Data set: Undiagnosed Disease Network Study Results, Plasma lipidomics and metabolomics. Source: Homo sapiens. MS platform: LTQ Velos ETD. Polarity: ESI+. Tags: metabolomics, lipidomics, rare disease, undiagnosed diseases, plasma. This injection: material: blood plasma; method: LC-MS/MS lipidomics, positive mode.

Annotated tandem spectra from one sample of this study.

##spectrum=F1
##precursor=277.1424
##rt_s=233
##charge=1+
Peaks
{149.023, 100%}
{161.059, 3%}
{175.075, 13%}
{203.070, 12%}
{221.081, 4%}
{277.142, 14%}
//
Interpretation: C16H21O4+; most likely C16H20O4 as [M+H]+. No structure assigned.
Peak assignments: m/z 149.023 C8H5O3+; m/z 175.075 C11H11O2+; m/z 203.070 C12H11O3+ (C4H10O lost); m/z 221.081 C12H13O4+ (C4H8 lost); m/z 277.142 C16H21O4+ (precursor)

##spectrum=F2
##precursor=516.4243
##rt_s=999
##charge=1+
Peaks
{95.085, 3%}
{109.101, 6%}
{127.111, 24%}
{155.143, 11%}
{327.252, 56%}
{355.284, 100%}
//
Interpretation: C29H58NO6+; most likely C29H54O6 as [M+NH4]+. No structure assigned. Class: Glycerolipids.
Peak assignments: m/z 109.101 C8H13+; m/z 127.111 C8H15O+; m/z 155.143 C10H19O+; m/z 327.252 C19H35O4+; m/z 355.284 C21H39O4+

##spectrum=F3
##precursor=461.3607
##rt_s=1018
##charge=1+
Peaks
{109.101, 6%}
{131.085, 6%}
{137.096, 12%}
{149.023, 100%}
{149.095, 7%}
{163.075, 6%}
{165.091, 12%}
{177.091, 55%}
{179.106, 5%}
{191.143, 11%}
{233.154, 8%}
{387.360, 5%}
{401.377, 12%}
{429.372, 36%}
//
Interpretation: Ion formula probably C29H49O4+.
Peak assignments: m/z 109.101 C8H13+; m/z 131.085 C10H11+; m/z 137.096 C9H13O+; m/z 149.023 C8H5O3+; m/z 149.095 C10H13O+; m/z 163.075 C10H11O2+; m/z 165.091 C10H13O2+; m/z 177.091 C11H13O2+; m/z 179.106 C11H15O2+; m/z 191.143 C13H19O+; m/z 233.154 C15H21O2+; m/z 387.360 C27H47O+ (C2H2O3 lost)

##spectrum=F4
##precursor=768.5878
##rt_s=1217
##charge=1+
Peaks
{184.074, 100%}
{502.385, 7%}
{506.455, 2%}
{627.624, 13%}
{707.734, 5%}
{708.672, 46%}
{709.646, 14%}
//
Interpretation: Level 3: PC O-36:4 | C44H82NO7P | [M+H]+.
Peak assignments: m/z 184.074 C12H10NO+

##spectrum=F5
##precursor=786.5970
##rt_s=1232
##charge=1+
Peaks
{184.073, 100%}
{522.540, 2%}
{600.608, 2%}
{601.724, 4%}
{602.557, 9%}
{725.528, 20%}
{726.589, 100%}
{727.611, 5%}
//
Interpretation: Fragments are those of a phosphatidylcholine. Mass fits PC 36:2, C44H84NO8P, as [M+H]+.
Peak assignments: m/z 184.073 C5H15NO4P+

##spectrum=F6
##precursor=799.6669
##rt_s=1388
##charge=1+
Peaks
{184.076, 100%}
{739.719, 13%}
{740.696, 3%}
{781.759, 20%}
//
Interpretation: Lipid SM 41:2;O2 (C46H91N2O6P, [M+H]+); chains and positions are not fixed.
Peak assignments: m/z 184.076 C12H10NO+
